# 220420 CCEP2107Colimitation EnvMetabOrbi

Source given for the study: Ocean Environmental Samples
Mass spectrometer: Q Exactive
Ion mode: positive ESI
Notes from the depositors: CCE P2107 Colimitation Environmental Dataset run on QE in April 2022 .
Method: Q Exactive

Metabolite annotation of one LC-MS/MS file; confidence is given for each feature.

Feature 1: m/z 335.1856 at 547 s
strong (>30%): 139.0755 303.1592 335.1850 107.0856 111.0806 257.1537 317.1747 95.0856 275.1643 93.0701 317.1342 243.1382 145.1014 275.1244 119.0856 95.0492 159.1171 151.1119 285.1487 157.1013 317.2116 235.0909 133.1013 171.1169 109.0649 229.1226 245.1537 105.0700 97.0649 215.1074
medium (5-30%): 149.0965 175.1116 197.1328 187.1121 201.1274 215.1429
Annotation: The ion is C19H27O5+.
Peak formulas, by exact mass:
- m/z 93.0701 C7H9+
- m/z 95.0492 C6H7O+
- m/z 95.0856 C7H11+
- m/z 97.0649 C6H9O+
- m/z 105.0700 C8H9+
- m/z 107.0856 C8H11+
- m/z 109.0649 C7H9O+
- m/z 111.0806 C7H11O+
- m/z 119.0856 C9H11+
- m/z 133.1013 C10H13+
- m/z 139.0755 C8H11O2+
- m/z 145.1014 C11H13+
- m/z 149.0965 C10H13O+
- m/z 151.1119 C10H15O+
- m/z 157.1013 C12H13+
- m/z 159.1171 C12H15+
- m/z 171.1169 C13H15+
- m/z 175.1116 C12H15O+
- m/z 187.1121 C13H15O+
- m/z 197.1328 C15H17+
- m/z 201.1274 C14H17O+
- m/z 215.1074 C14H15O2+
- m/z 215.1429 C15H19O+
- m/z 229.1226 C15H17O2+
- m/z 243.1382 C16H19O2+ (C3H8O3 lost)
- m/z 245.1537 C16H21O2+ (C3H6O3 lost)
- m/z 257.1537 C17H21O2+ (C2H6O3 lost)
- m/z 275.1643 C17H23O3+ (C2H4O2 lost)
- m/z 285.1487 C18H21O3+ (CH6O2 lost)
- m/z 303.1592 C18H23O4+ (CH4O lost)
- m/z 317.1747 C19H25O4+ (H2O lost)
- m/z 335.1850 C19H27O5+ (precursor)

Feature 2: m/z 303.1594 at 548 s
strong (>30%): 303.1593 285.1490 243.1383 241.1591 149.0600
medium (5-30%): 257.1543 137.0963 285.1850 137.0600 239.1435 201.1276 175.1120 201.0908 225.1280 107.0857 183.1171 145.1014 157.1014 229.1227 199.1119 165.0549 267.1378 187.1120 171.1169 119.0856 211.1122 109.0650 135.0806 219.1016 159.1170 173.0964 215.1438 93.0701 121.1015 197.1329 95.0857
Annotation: The ion is C18H23O4+.
Peak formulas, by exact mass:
- m/z 93.0701 C7H9+
- m/z 95.0857 C7H11+
- m/z 107.0857 C8H11+
- m/z 109.0650 C7H9O+
- m/z 119.0856 C9H11+
- m/z 121.1015 C9H13+
- m/z 135.0806 C9H11O+
- m/z 137.0600 C8H9O2+
- m/z 137.0963 C9H13O+
- m/z 145.1014 C11H13+
- m/z 149.0600 C9H9O2+
- m/z 157.1014 C12H13+
- m/z 159.1170 C12H15+
- m/z 165.0549 C9H9O3+
- m/z 171.1169 C13H15+
- m/z 173.0964 C12H13O+
- m/z 175.1120 C12H15O+
- m/z 183.1171 C14H15+
- m/z 187.1120 C13H15O+
- m/z 197.1329 C15H17+
- m/z 199.1119 C14H15O+
- m/z 201.0908 C13H13O2+
- m/z 201.1276 C14H17O+
- m/z 211.1122 C15H15O+ (C3H8O3 lost)
- m/z 215.1438 C15H19O+ (C3H4O3 lost)
- m/z 219.1016 C13H15O3+ (C5H8O lost)
- m/z 225.1280 C16H17O+ (C2H6O3 lost)
- m/z 229.1227 C15H17O2+ (C3H6O2 lost)
- m/z 239.1435 C17H19O+ (CH2O2 + H2O lost)
- m/z 241.1591 C17H21O+ (CH2O3 lost)
- m/z 243.1383 C16H19O2+ (C2H4O2 lost)
- m/z 257.1543 C17H21O2+ (CH2O2 lost)
- m/z 267.1378 C18H19O2+ (2 H2O lost)
- m/z 285.1490 C18H21O3+ (H2O lost)
- m/z 303.1593 C18H23O4+ (precursor)

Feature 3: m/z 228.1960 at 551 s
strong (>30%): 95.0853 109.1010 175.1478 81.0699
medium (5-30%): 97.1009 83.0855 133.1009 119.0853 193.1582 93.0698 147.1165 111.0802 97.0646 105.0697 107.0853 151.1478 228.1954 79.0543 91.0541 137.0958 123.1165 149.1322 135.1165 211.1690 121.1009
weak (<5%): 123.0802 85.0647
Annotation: The ion is C13H26NO2+. Class: Fatty Acyls.
Peak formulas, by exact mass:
- m/z 79.0543 C6H7+
- m/z 81.0699 C6H9+
- m/z 83.0855 C6H11+
- m/z 85.0647 C5H9O+
- m/z 91.0541 C7H7+
- m/z 93.0698 C7H9+
- m/z 95.0853 C7H11+
- m/z 97.0646 C6H9O+
- m/z 97.1009 C7H13+
- m/z 105.0697 C8H9+
- m/z 107.0853 C8H11+
- m/z 109.1010 C8H13+
- m/z 111.0802 C7H11O+
- m/z 119.0853 C9H11+
- m/z 121.1009 C9H13+
- m/z 123.0802 C8H11O+
- m/z 123.1165 C9H15+
- m/z 133.1009 C10H13+ (C3H13NO2 lost)
- m/z 135.1165 C10H15+ (C3H11NO2 lost)
- m/z 147.1165 C11H15+ (C2H11NO2 lost)
- m/z 149.1322 C11H17+ (C2H9NO2 lost)
- m/z 151.1478 C11H19+ (C2H7NO2 lost)
- m/z 175.1478 C13H19+ (2 H2O + NH3 lost)
- m/z 193.1582 C13H21O+ (H2O + NH3 lost)
- m/z 211.1690 C13H23O2+ (NH3 lost)
- m/z 228.1954 C13H26NO2+ (precursor)

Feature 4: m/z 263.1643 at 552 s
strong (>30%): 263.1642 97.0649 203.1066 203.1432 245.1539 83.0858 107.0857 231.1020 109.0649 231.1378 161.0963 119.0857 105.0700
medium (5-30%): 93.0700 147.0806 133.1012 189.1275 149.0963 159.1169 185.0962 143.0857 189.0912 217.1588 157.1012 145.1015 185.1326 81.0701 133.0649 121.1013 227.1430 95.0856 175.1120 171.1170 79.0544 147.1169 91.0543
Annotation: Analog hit: Damsin | C=C1C(=O)OC2C1CCC(C)C1CCC(=O)C12C | [M+H]+ | delta +14.0157 | +CH2. Ion C16H23O3+, neutral C16H22O3. The scaffold is a hypothesis.
Peak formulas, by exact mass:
- m/z 79.0544 C6H7+
- m/z 81.0701 C6H9+
- m/z 91.0543 C7H7+
- m/z 93.0700 C7H9+
- m/z 95.0856 C7H11+
- m/z 97.0649 C6H9O+
- m/z 105.0700 C8H9+
- m/z 107.0857 C8H11+
- m/z 109.0649 C7H9O+
- m/z 119.0857 C9H11+
- m/z 121.1013 C9H13+
- m/z 133.0649 C9H9O+
- m/z 133.1012 C10H13+
- m/z 143.0857 C11H11+
- m/z 145.1015 C11H13+
- m/z 147.0806 C10H11O+
- m/z 147.1169 C11H15+
- m/z 149.0963 C10H13O+
- m/z 157.1012 C12H13+
- m/z 159.1169 C12H15+
- m/z 161.0963 C11H13O+
- m/z 171.1170 C13H15+ (C3H8O3 lost)
- m/z 175.1120 C12H15O+ (C4H8O2 lost)
- m/z 185.0962 C13H13O+ (C3H10O2 lost)
- m/z 185.1326 C14H17+ (C2H6O3 lost)
- m/z 189.0912 C12H13O2+ (C4H10O lost)
- m/z 189.1275 C13H17O+ (C3H6O2 lost)
- m/z 203.1066 C13H15O2+ (C3H8O lost)
- m/z 203.1432 C14H19O+ (C2H4O2 lost)
- m/z 217.1588 C15H21O+ (CH2O2 lost)
- m/z 227.1430 C16H19O+ (2 H2O lost)
- m/z 231.1378 C15H19O2+ (CH4O lost)
- m/z 245.1539 C16H21O2+ (H2O lost)
- m/z 263.1642 C16H23O3+ (precursor)

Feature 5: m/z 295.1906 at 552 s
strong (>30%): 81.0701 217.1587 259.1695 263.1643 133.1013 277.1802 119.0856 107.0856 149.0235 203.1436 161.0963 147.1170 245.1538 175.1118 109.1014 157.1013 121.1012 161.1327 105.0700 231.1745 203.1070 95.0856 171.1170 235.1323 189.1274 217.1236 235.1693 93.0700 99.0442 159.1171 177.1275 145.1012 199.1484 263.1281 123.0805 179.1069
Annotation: Ion C17H27O4+, likely [M+H]+ of C17H26O4; structure open.
Peak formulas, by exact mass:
- m/z 81.0701 C6H9+
- m/z 93.0700 C7H9+
- m/z 95.0856 C7H11+
- m/z 99.0442 C5H7O2+
- m/z 105.0700 C8H9+
- m/z 107.0856 C8H11+
- m/z 109.1014 C8H13+
- m/z 119.0856 C9H11+
- m/z 121.1012 C9H13+
- m/z 123.0805 C8H11O+
- m/z 133.1013 C10H13+
- m/z 145.1012 C11H13+
- m/z 147.1170 C11H15+
- m/z 149.0235 C8H5O3+
- m/z 157.1013 C12H13+
- m/z 159.1171 C12H15+
- m/z 161.0963 C11H13O+
- m/z 161.1327 C12H17+
- m/z 175.1118 C12H15O+
- m/z 177.1275 C12H17O+
- m/z 179.1069 C11H15O2+
- m/z 189.1274 C13H17O+
- m/z 199.1484 C15H19+ (C2H8O4 lost)
- m/z 203.1436 C14H19O+ (C3H8O3 lost)
- m/z 217.1587 C15H21O+ (C2H6O3 lost)
- m/z 231.1745 C16H23O+ (CH2O2 + H2O lost)
- m/z 235.1323 C14H19O3+ (C3H8O lost)
- m/z 235.1693 C15H23O2+ (C2H4O2 lost)
- m/z 245.1538 C16H21O2+ (CH6O2 lost)
- m/z 259.1695 C17H23O2+ (2 H2O lost)
- m/z 263.1643 C16H23O3+ (CH4O lost)
- m/z 277.1802 C17H25O3+ (H2O lost)

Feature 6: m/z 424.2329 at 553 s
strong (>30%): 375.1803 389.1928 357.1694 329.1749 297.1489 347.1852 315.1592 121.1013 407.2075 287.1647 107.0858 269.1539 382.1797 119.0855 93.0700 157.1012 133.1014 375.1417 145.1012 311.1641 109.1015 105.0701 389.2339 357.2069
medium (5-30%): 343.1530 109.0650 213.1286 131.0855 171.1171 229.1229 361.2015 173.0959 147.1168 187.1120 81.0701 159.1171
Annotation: Ion C22H34NO7+, likely [M+NH4]+ of C22H30O7; structure open.
Peak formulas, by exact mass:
- m/z 81.0701 C6H9+
- m/z 93.0700 C7H9+
- m/z 105.0701 C8H9+
- m/z 107.0858 C8H11+
- m/z 109.0650 C7H9O+
- m/z 109.1015 C8H13+
- m/z 119.0855 C9H11+
- m/z 121.1013 C9H13+
- m/z 131.0855 C10H11+
- m/z 133.1014 C10H13+
- m/z 145.1012 C11H13+
- m/z 147.1168 C11H15+
- m/z 157.1012 C12H13+
- m/z 159.1171 C12H15+
- m/z 171.1171 C13H15+
- m/z 173.0959 C12H13O+
- m/z 187.1120 C13H15O+
- m/z 213.1286 C15H17O+
- m/z 229.1229 C15H17O2+
- m/z 287.1647 C18H23O3+
- m/z 297.1489 C19H21O3+
- m/z 311.1641 C20H23O3+
- m/z 315.1592 C19H23O4+
- m/z 329.1749 C20H25O4+ (C2H9NO3 lost)
- m/z 347.1852 C20H27O5+ (C2H7NO2 lost)
- m/z 357.1694 C21H25O5+ (CH9NO2 lost)
- m/z 361.2015 C21H29O5+ (CH5NO2 lost)
- m/z 375.1803 C21H27O6+ (CH7NO lost)
- m/z 407.2075 C22H31O7+ (NH3 lost)

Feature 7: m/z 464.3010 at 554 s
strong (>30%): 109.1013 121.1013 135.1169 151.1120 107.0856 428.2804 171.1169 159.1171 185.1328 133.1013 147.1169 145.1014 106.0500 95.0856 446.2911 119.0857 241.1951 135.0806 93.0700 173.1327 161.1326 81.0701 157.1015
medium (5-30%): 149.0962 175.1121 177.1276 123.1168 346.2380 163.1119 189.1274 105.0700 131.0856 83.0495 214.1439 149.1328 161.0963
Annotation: The ion is C26H42NO6+.
Peak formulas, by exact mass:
- m/z 81.0701 C6H9+
- m/z 83.0495 C5H7O+
- m/z 93.0700 C7H9+
- m/z 95.0856 C7H11+
- m/z 105.0700 C8H9+
- m/z 106.0500 C3H8NO3+
- m/z 107.0856 C8H11+
- m/z 109.1013 C8H13+
- m/z 119.0857 C9H11+
- m/z 121.1013 C9H13+
- m/z 123.1168 C9H15+
- m/z 131.0856 C10H11+
- m/z 133.1013 C10H13+
- m/z 135.0806 C9H11O+
- m/z 135.1169 C10H15+
- m/z 145.1014 C11H13+
- m/z 147.1169 C11H15+
- m/z 149.0962 C10H13O+
- m/z 149.1328 C11H17+
- m/z 151.1120 C10H15O+
- m/z 157.1015 C12H13+
- m/z 159.1171 C12H15+
- m/z 161.0963 C11H13O+
- m/z 161.1326 C12H17+
- m/z 163.1119 C11H15O+
- m/z 171.1169 C13H15+
- m/z 173.1327 C13H17+
- m/z 175.1121 C12H15O+
- m/z 177.1276 C12H17O+
- m/z 185.1328 C14H17+
- m/z 189.1274 C13H17O+
- m/z 214.1439 C11H20NO3+
- m/z 241.1951 C18H25+
- m/z 346.2380 C21H32NO3+
- m/z 428.2804 C26H38NO4+ (2 H2O lost)
- m/z 446.2911 C26H40NO5+ (H2O lost)

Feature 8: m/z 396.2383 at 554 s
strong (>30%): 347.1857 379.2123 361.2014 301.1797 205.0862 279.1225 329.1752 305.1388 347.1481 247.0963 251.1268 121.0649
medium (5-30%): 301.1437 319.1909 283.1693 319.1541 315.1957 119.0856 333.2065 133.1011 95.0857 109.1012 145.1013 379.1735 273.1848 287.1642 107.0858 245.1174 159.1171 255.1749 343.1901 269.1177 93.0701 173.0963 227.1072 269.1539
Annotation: Ion C21H34NO6+, likely [M+NH4]+ of C21H30O6; structure open.
Peak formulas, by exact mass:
- m/z 93.0701 C7H9+
- m/z 95.0857 C7H11+
- m/z 107.0858 C8H11+
- m/z 109.1012 C8H13+
- m/z 119.0856 C9H11+
- m/z 121.0649 C8H9O+
- m/z 133.1011 C10H13+
- m/z 145.1013 C11H13+
- m/z 159.1171 C12H15+
- m/z 173.0963 C12H13O+
- m/z 205.0862 C12H13O3+
- m/z 255.1749 C18H23O+
- m/z 269.1539 C18H21O2+
- m/z 273.1848 C18H25O2+
- m/z 279.1225 C15H19O5+
- m/z 283.1693 C19H23O2+
- m/z 287.1642 C18H23O3+
- m/z 301.1437 C18H21O4+ (C3H13NO2 lost)
- m/z 301.1797 C19H25O3+ (C2H9NO3 lost)
- m/z 315.1957 C20H27O3+ (CH7NO3 lost)
- m/z 319.1541 C18H23O5+ (C3H11NO lost)
- m/z 319.1909 C19H27O4+ (C2H7NO2 lost)
- m/z 329.1752 C20H25O4+ (CH9NO2 lost)
- m/z 333.2065 C20H29O4+ (CH5NO2 lost)
- m/z 343.1901 C21H27O4+ (2 H2O + NH3 lost)
- m/z 347.1857 C20H27O5+ (CH7NO lost)
- m/z 361.2014 C21H29O5+ (H2O + NH3 lost)
- m/z 379.2123 C21H31O6+ (NH3 lost)

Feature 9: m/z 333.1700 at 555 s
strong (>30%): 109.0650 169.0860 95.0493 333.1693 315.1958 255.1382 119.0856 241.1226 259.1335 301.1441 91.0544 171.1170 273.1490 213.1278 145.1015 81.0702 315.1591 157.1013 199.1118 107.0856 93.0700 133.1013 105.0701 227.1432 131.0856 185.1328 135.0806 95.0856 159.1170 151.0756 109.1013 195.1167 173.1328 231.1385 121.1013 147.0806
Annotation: The ion is C19H25O5+.
Peak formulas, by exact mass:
- m/z 81.0702 C6H9+
- m/z 91.0544 C7H7+
- m/z 93.0700 C7H9+
- m/z 95.0493 C6H7O+
- m/z 95.0856 C7H11+
- m/z 105.0701 C8H9+
- m/z 107.0856 C8H11+
- m/z 109.0650 C7H9O+
- m/z 109.1013 C8H13+
- m/z 119.0856 C9H11+
- m/z 121.1013 C9H13+
- m/z 131.0856 C10H11+
- m/z 133.1013 C10H13+
- m/z 135.0806 C9H11O+
- m/z 145.1015 C11H13+
- m/z 147.0806 C10H11O+
- m/z 151.0756 C9H11O2+
- m/z 157.1013 C12H13+
- m/z 159.1170 C12H15+
- m/z 169.0860 C9H13O3+
- m/z 171.1170 C13H15+
- m/z 173.1328 C13H17+
- m/z 185.1328 C14H17+
- m/z 195.1167 C15H15+
- m/z 199.1118 C14H15O+
- m/z 213.1278 C15H17O+
- m/z 227.1432 C16H19O+
- m/z 231.1385 C15H19O2+
- m/z 241.1226 C16H17O2+ (C3H8O3 lost)
- m/z 255.1382 C17H19O2+ (C2H6O3 lost)
- m/z 259.1335 C16H19O3+ (C3H6O2 lost)
- m/z 273.1490 C17H21O3+ (C2H4O2 lost)
- m/z 301.1441 C18H21O4+ (CH4O lost)
- m/z 315.1591 C19H23O4+ (H2O lost)
- m/z 333.1693 C19H25O5+ (precursor)

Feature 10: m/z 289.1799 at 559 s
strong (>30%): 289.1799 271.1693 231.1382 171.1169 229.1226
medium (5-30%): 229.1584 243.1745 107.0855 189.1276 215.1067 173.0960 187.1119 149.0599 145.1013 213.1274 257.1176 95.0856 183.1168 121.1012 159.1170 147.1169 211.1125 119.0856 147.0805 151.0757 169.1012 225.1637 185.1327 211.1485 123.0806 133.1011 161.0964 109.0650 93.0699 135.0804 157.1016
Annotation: The ion is C18H25O3+.
Peak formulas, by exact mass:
- m/z 93.0699 C7H9+
- m/z 95.0856 C7H11+
- m/z 107.0855 C8H11+
- m/z 109.0650 C7H9O+
- m/z 119.0856 C9H11+
- m/z 121.1012 C9H13+
- m/z 123.0806 C8H11O+
- m/z 133.1011 C10H13+
- m/z 135.0804 C9H11O+
- m/z 145.1013 C11H13+
- m/z 147.0805 C10H11O+
- m/z 147.1169 C11H15+
- m/z 149.0599 C9H9O2+
- m/z 151.0757 C9H11O2+
- m/z 157.1016 C12H13+
- m/z 159.1170 C12H15+
- m/z 161.0964 C11H13O+
- m/z 169.1012 C13H13+
- m/z 171.1169 C13H15+
- m/z 173.0960 C12H13O+
- m/z 183.1168 C14H15+
- m/z 185.1327 C14H17+
- m/z 187.1119 C13H15O+
- m/z 189.1276 C13H17O+
- m/z 211.1125 C15H15O+ (C3H10O2 lost)
- m/z 211.1485 C16H19+ (C2H6O3 lost)
- m/z 213.1274 C15H17O+ (C3H8O2 lost)
- m/z 215.1067 C14H15O2+ (C4H10O lost)
- m/z 225.1637 C17H21+ (CH2O2 + H2O lost)
- m/z 229.1226 C15H17O2+ (C3H8O lost)
- m/z 229.1584 C16H21O+ (C2H4O2 lost)
- m/z 231.1382 C15H19O2+ (C3H6O lost)
- m/z 243.1745 C17H23O+ (CH2O2 lost)
- m/z 271.1693 C18H23O2+ (H2O lost)
- m/z 289.1799 C18H25O3+ (precursor)

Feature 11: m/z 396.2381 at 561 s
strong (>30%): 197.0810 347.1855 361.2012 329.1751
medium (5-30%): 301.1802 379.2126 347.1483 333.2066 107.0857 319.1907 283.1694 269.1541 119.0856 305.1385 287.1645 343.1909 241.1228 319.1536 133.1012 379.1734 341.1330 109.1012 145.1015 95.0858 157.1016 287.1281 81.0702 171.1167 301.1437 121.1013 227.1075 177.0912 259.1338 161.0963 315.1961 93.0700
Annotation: Ion C21H34NO6+, likely [M+NH4]+ of C21H30O6; structure open.
Peak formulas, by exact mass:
- m/z 81.0702 C6H9+
- m/z 93.0700 C7H9+
- m/z 95.0858 C7H11+
- m/z 107.0857 C8H11+
- m/z 109.1012 C8H13+
- m/z 119.0856 C9H11+
- m/z 121.1013 C9H13+
- m/z 133.1012 C10H13+
- m/z 145.1015 C11H13+
- m/z 157.1016 C12H13+
- m/z 161.0963 C11H13O+
- m/z 171.1167 C13H15+
- m/z 177.0912 C11H13O2+
- m/z 197.0810 C10H13O4+
- m/z 269.1541 C18H21O2+
- m/z 283.1694 C19H23O2+
- m/z 287.1645 C18H23O3+
- m/z 301.1437 C18H21O4+ (C3H13NO2 lost)
- m/z 301.1802 C19H25O3+ (C2H9NO3 lost)
- m/z 315.1961 C20H27O3+ (CH7NO3 lost)
- m/z 319.1536 C18H23O5+ (C3H11NO lost)
- m/z 319.1907 C19H27O4+ (C2H7NO2 lost)
- m/z 329.1751 C20H25O4+ (CH9NO2 lost)
- m/z 333.2066 C20H29O4+ (CH5NO2 lost)
- m/z 343.1909 C21H27O4+ (2 H2O + NH3 lost)
- m/z 347.1855 C20H27O5+ (CH7NO lost)
- m/z 361.2012 C21H29O5+ (H2O + NH3 lost)
- m/z 379.2126 C21H31O6+ (NH3 lost)
Possible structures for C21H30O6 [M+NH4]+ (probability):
- Nigakilactone a, COC1=CC(C)C2CC3OC(=O)CC4C(C)C(O)C(O)C(C2(C)C1=O)C34C, p=12%
- not listed, p=88%

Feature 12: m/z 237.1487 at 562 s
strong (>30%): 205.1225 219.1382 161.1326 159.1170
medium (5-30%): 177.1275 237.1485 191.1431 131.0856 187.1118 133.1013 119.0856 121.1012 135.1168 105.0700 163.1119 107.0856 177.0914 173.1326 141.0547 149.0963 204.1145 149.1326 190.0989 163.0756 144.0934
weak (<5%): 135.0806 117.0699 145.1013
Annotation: Ion C14H21O3+, likely [M+H]+ of C14H20O3; structure open.
Peak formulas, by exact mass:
- m/z 105.0700 C8H9+
- m/z 107.0856 C8H11+
- m/z 117.0699 C9H9+
- m/z 119.0856 C9H11+
- m/z 121.1012 C9H13+
- m/z 131.0856 C10H11+
- m/z 133.1013 C10H13+
- m/z 135.0806 C9H11O+
- m/z 135.1168 C10H15+
- m/z 141.0547 C7H9O3+ (C7H12 lost)
- m/z 145.1013 C11H13+ (C3H8O3 lost)
- m/z 149.0963 C10H13O+ (C4H8O2 lost)
- m/z 149.1326 C11H17+ (C3H4O3 lost)
- m/z 159.1170 C12H15+ (C2H6O3 lost)
- m/z 161.1326 C12H17+ (C2H4O3 lost)
- m/z 163.0756 C10H11O2+ (C4H10O lost)
- m/z 163.1119 C11H15O+ (C3H6O2 lost)
- m/z 173.1326 C13H17+ (CH2O2 + H2O lost)
- m/z 177.0914 C11H13O2+ (C3H8O lost)
- m/z 177.1275 C12H17O+ (C2H4O2 lost)
- m/z 187.1118 C13H15O+ (CH6O2 lost)
- m/z 191.1431 C13H19O+ (CH2O2 lost)
- m/z 205.1225 C13H17O2+ (CH4O lost)
- m/z 219.1382 C14H19O2+ (H2O lost)
- m/z 237.1485 C14H21O3+ (precursor)

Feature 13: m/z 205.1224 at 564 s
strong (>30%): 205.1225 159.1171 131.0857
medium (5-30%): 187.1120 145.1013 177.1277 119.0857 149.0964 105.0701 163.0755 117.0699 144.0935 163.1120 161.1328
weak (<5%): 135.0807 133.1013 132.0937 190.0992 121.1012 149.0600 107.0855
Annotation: The ion is C13H17O2+.
Peak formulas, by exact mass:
- m/z 105.0701 C8H9+
- m/z 107.0855 C8H11+ (C5H6O2 lost)
- m/z 117.0699 C9H9+ (C4H8O2 lost)
- m/z 119.0857 C9H11+ (C4H6O2 lost)
- m/z 121.1012 C9H13+ (C4H4O2 lost)
- m/z 131.0857 C10H11+ (C3H6O2 lost)
- m/z 133.1013 C10H13+ (C3H4O2 lost)
- m/z 135.0807 C9H11O+ (C4H6O lost)
- m/z 145.1013 C11H13+ (C2H4O2 lost)
- m/z 149.0600 C9H9O2+ (C4H8 lost)
- m/z 149.0964 C10H13O+ (C3H4O lost)
- m/z 159.1171 C12H15+ (CH2O2 lost)
- m/z 161.1328 C12H17+ (CO2 lost)
- m/z 163.0755 C10H11O2+ (C3H6 lost)
- m/z 163.1120 C11H15O+ (C2H2O lost)
- m/z 177.1277 C12H17O+ (CO lost)
- m/z 187.1120 C13H15O+ (H2O lost)
- m/z 205.1225 C13H17O2+ (precursor)

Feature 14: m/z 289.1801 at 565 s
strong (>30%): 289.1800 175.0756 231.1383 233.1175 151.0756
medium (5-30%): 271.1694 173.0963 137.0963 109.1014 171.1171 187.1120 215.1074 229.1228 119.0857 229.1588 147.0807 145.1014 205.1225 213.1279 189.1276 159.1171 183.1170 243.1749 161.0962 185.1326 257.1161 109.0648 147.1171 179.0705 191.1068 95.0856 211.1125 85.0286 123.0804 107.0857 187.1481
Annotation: The ion is C18H25O3+. Class: Prenol lipids.
Peak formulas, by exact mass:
- m/z 85.0286 C4H5O2+
- m/z 95.0856 C7H11+
- m/z 107.0857 C8H11+
- m/z 109.0648 C7H9O+
- m/z 109.1014 C8H13+
- m/z 119.0857 C9H11+
- m/z 123.0804 C8H11O+
- m/z 137.0963 C9H13O+
- m/z 145.1014 C11H13+
- m/z 147.0807 C10H11O+
- m/z 147.1171 C11H15+
- m/z 151.0756 C9H11O2+
- m/z 159.1171 C12H15+
- m/z 161.0962 C11H13O+
- m/z 171.1171 C13H15+
- m/z 173.0963 C12H13O+
- m/z 175.0756 C11H11O2+
- m/z 179.0705 C10H11O3+
- m/z 183.1170 C14H15+
- m/z 185.1326 C14H17+
- m/z 187.1120 C13H15O+
- m/z 187.1481 C14H19+
- m/z 189.1276 C13H17O+
- m/z 191.1068 C12H15O2+ (C6H10O lost)
- m/z 205.1225 C13H17O2+ (C5H8O lost)
- m/z 211.1125 C15H15O+ (C3H10O2 lost)
- m/z 213.1279 C15H17O+ (C3H8O2 lost)
- m/z 215.1074 C14H15O2+ (C4H10O lost)
- m/z 229.1228 C15H17O2+ (C3H8O lost)
- m/z 229.1588 C16H21O+ (C2H4O2 lost)
- m/z 231.1383 C15H19O2+ (C3H6O lost)
- m/z 233.1175 C14H17O3+ (C4H8 lost)
- m/z 243.1749 C17H23O+ (CH2O2 lost)
- m/z 271.1694 C18H23O2+ (H2O lost)
- m/z 289.1800 C18H25O3+ (precursor)

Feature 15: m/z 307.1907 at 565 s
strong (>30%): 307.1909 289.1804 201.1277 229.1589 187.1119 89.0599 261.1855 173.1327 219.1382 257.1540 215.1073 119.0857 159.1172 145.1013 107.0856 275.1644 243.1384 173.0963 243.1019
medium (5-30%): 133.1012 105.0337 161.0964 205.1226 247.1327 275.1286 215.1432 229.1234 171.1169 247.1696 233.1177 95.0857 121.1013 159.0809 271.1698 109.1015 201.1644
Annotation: The ion is C18H27O4+.
Peak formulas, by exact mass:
- m/z 95.0857 C7H11+
- m/z 105.0337 C7H5O+
- m/z 107.0856 C8H11+
- m/z 109.1015 C8H13+
- m/z 119.0857 C9H11+
- m/z 121.1013 C9H13+
- m/z 133.1012 C10H13+
- m/z 145.1013 C11H13+
- m/z 159.0809 C11H11O+
- m/z 159.1172 C12H15+
- m/z 161.0964 C11H13O+
- m/z 171.1169 C13H15+
- m/z 173.0963 C12H13O+
- m/z 173.1327 C13H17+
- m/z 187.1119 C13H15O+
- m/z 201.1277 C14H17O+
- m/z 201.1644 C15H21+
- m/z 205.1226 C13H17O2+
- m/z 215.1432 C15H19O+ (C3H8O3 lost)
- m/z 219.1382 C14H19O2+ (C4H8O2 lost)
- m/z 229.1234 C15H17O2+ (C3H10O2 lost)
- m/z 229.1589 C16H21O+ (C2H6O3 lost)
- m/z 233.1177 C14H17O3+ (C4H10O lost)
- m/z 243.1384 C16H19O2+ (C2H8O2 lost)
- m/z 247.1327 C15H19O3+ (C3H8O lost)
- m/z 247.1696 C16H23O2+ (C2H4O2 lost)
- m/z 257.1540 C17H21O2+ (CH6O2 lost)
- m/z 261.1855 C17H25O2+ (CH2O2 lost)
- m/z 271.1698 C18H23O2+ (2 H2O lost)
- m/z 275.1644 C17H23O3+ (CH4O lost)
- m/z 289.1804 C18H25O3+ (H2O lost)
- m/z 307.1909 C18H27O4+ (precursor)

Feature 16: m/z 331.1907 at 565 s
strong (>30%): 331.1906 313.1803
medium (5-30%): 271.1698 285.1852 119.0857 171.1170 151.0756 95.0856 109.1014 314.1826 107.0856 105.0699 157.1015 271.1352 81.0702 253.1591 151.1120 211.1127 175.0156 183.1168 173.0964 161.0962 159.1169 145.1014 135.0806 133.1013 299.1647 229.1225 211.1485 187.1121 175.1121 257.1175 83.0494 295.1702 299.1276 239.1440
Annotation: The ion is C20H27O4+.
Peak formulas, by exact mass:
- m/z 81.0702 C6H9+
- m/z 83.0494 C5H7O+
- m/z 95.0856 C7H11+
- m/z 105.0699 C8H9+
- m/z 107.0856 C8H11+
- m/z 109.1014 C8H13+
- m/z 119.0857 C9H11+
- m/z 133.1013 C10H13+
- m/z 135.0806 C9H11O+
- m/z 145.1014 C11H13+
- m/z 151.0756 C9H11O2+
- m/z 151.1120 C10H15O+
- m/z 157.1015 C12H13+
- m/z 159.1169 C12H15+
- m/z 161.0962 C11H13O+
- m/z 171.1170 C13H15+
- m/z 173.0964 C12H13O+
- m/z 175.1121 C12H15O+
- m/z 183.1168 C14H15+
- m/z 187.1121 C13H15O+
- m/z 211.1127 C15H15O+
- m/z 211.1485 C16H19+
- m/z 229.1225 C15H17O2+
- m/z 239.1440 C17H19O+ (C3H8O3 lost)
- m/z 253.1591 C18H21O+ (C2H6O3 lost)
- m/z 257.1175 C16H17O3+ (C4H10O lost)
- m/z 271.1698 C18H23O2+ (C2H4O2 lost)
- m/z 285.1852 C19H25O2+ (CH2O2 lost)
- m/z 295.1702 C20H23O2+ (2 H2O lost)
- m/z 299.1647 C19H23O3+ (CH4O lost)
- m/z 313.1803 C20H25O3+ (H2O lost)
- m/z 331.1906 C20H27O4+ (precursor)

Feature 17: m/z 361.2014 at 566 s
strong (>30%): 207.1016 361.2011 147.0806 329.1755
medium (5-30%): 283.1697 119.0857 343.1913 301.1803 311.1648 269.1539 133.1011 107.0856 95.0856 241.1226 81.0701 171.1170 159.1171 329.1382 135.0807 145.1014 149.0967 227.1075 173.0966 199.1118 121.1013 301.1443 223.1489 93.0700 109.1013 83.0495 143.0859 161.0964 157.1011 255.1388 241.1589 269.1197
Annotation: The ion is C21H29O5+.
Peak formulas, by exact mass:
- m/z 81.0701 C6H9+
- m/z 83.0495 C5H7O+
- m/z 93.0700 C7H9+
- m/z 95.0856 C7H11+
- m/z 107.0856 C8H11+
- m/z 109.1013 C8H13+
- m/z 119.0857 C9H11+
- m/z 121.1013 C9H13+
- m/z 133.1011 C10H13+
- m/z 135.0807 C9H11O+
- m/z 143.0859 C11H11+
- m/z 145.1014 C11H13+
- m/z 147.0806 C10H11O+
- m/z 149.0967 C10H13O+
- m/z 157.1011 C12H13+
- m/z 159.1171 C12H15+
- m/z 161.0964 C11H13O+
- m/z 171.1170 C13H15+
- m/z 173.0966 C12H13O+
- m/z 199.1118 C14H15O+
- m/z 207.1016 C12H15O3+
- m/z 223.1489 C17H19+
- m/z 227.1075 C15H15O2+
- m/z 241.1226 C16H17O2+
- m/z 241.1589 C17H21O+
- m/z 255.1388 C17H19O2+
- m/z 269.1539 C18H21O2+ (C3H8O3 lost)
- m/z 283.1697 C19H23O2+ (C2H6O3 lost)
- m/z 301.1443 C18H21O4+ (C3H8O lost)
- m/z 301.1803 C19H25O3+ (C2H4O2 lost)
- m/z 311.1648 C20H23O3+ (CH6O2 lost)
- m/z 329.1755 C20H25O4+ (CH4O lost)
- m/z 343.1913 C21H27O4+ (H2O lost)
- m/z 361.2011 C21H29O5+ (precursor)

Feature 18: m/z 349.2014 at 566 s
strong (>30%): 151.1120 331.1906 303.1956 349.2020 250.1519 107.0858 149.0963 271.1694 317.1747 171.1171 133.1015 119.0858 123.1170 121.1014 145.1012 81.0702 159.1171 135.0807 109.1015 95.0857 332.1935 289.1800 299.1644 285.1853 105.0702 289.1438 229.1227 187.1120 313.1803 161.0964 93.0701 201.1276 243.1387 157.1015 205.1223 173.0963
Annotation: Ion C20H29O5+, likely [M+H]+ of C20H28O5; structure open.
Peak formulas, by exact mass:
- m/z 81.0702 C6H9+
- m/z 93.0701 C7H9+
- m/z 95.0857 C7H11+
- m/z 105.0702 C8H9+
- m/z 107.0858 C8H11+
- m/z 109.1015 C8H13+
- m/z 119.0858 C9H11+
- m/z 121.1014 C9H13+
- m/z 123.1170 C9H15+
- m/z 133.1015 C10H13+
- m/z 135.0807 C9H11O+
- m/z 145.1012 C11H13+
- m/z 149.0963 C10H13O+
- m/z 151.1120 C10H15O+
- m/z 157.1015 C12H13+
- m/z 159.1171 C12H15+
- m/z 161.0964 C11H13O+
- m/z 171.1171 C13H15+
- m/z 173.0963 C12H13O+
- m/z 187.1120 C13H15O+
- m/z 201.1276 C14H17O+
- m/z 205.1223 C13H17O2+
- m/z 229.1227 C15H17O2+
- m/z 243.1387 C16H19O2+
- m/z 271.1694 C18H23O2+ (C2H6O3 lost)
- m/z 285.1853 C19H25O2+ (CH2O2 + H2O lost)
- m/z 289.1438 C17H21O4+ (C3H8O lost)
- m/z 289.1800 C18H25O3+ (C2H4O2 lost)
- m/z 299.1644 C19H23O3+ (CH6O2 lost)
- m/z 303.1956 C19H27O3+ (CH2O2 lost)
- m/z 313.1803 C20H25O3+ (2 H2O lost)
- m/z 317.1747 C19H25O4+ (CH4O lost)
- m/z 331.1906 C20H27O4+ (H2O lost)
- m/z 349.2020 C20H29O5+ (precursor)
